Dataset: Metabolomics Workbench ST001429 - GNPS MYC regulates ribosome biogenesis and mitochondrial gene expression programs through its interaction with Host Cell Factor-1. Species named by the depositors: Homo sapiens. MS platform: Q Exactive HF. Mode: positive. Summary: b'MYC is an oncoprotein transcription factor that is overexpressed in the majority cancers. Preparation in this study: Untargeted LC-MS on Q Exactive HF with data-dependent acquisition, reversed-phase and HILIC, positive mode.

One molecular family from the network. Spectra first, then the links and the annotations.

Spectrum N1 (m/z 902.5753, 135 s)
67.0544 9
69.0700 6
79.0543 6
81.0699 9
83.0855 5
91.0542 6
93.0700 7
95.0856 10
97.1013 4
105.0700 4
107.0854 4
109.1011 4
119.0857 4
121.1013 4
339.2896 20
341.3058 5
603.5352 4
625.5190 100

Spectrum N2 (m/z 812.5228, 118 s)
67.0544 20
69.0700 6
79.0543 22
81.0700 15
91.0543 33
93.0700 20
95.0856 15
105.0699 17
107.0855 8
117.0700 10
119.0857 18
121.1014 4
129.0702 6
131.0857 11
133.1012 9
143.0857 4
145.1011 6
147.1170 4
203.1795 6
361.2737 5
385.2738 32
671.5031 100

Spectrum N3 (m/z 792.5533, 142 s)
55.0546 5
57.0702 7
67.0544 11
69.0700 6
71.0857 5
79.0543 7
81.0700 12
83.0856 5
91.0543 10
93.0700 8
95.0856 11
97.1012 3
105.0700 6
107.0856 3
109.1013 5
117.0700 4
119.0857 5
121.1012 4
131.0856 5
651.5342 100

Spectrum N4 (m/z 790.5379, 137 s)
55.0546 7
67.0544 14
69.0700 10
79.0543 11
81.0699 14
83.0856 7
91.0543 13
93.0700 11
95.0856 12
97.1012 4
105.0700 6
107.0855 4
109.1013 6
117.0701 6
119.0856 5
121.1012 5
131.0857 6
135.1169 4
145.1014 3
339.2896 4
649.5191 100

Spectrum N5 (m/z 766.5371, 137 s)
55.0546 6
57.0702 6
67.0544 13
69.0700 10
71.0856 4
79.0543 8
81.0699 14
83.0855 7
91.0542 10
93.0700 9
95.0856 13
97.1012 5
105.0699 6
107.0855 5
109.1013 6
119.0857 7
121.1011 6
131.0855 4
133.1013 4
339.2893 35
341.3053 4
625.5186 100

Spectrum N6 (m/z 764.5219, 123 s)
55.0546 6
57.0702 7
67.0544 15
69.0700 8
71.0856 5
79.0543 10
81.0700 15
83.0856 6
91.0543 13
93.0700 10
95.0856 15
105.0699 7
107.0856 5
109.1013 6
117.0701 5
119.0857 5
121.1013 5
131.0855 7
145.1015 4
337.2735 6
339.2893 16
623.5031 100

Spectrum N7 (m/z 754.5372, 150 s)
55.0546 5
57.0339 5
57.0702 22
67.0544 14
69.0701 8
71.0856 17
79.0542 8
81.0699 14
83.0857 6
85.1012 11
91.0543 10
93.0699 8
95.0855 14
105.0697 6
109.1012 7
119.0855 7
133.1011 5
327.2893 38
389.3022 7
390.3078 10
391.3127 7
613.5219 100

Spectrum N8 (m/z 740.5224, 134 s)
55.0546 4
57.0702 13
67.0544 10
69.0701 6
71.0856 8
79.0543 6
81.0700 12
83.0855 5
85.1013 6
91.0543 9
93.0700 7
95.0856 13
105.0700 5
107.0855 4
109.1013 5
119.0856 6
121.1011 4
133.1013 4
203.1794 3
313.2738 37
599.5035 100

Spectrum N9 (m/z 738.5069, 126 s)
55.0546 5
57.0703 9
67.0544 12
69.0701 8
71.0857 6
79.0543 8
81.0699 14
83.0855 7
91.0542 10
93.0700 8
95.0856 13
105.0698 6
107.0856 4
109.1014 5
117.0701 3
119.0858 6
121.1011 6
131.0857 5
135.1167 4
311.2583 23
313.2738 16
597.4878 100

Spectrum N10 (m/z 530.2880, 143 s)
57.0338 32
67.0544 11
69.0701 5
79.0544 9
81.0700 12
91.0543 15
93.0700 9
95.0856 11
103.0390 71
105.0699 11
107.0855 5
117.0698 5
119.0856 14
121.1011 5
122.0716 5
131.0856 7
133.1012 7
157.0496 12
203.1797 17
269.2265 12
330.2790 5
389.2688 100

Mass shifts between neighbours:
N5 = N8 +C2H2 (26.0147)
N7 = N8 +CH2 (14.0148)
N8 = N9 +H2 (2.0155)
N2 = N8 +C6 (72.0004)
N5 = N6 +H2 (2.0153)
N1 = N5 +C4H8O5 (136.0381)
N5 = N10 +C17H32 (236.2491)
N3 = N6 +C2H4 (28.0314)
N4 = N6 +C2H2 (26.0161)

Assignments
N8: Fragments are those of a phosphatidylethanolamine. Mass fits PE 36:4, C41H74NO8P, as [M+H]+.
N5: Level 3: PE 38:5 | C43H76NO8P | [M+H]+.
N7: PE 37:4, C42H76NO8P, [M+H]+; phosphatidylethanolamine by its class-specific fragments.
N9: phosphatidylethanolamine; PE 36:5; C41H72NO8P; [M+H]+.
N2: Fragments are those of a phosphatidylethanolamine. Mass fits PE 42:10, C47H74NO8P, as [M+H]+.
N6: Fragments are those of a phosphatidylethanolamine. Mass fits PE 38:6, C43H74NO8P, as [M+H]+.
N1: Lipid: PI 38:5 (C47H81O13P, [M+NH4]+).
N10: Composition C26H45NO8P+; not identified further. Class: Glycerophospholipids.
N3: Fragments are those of a phosphatidylethanolamine. Mass fits PE 40:6, C45H78NO8P, as [M+H]+.
N4: Level 3: PE 40:7 | C45H76NO8P | [M+H]+.
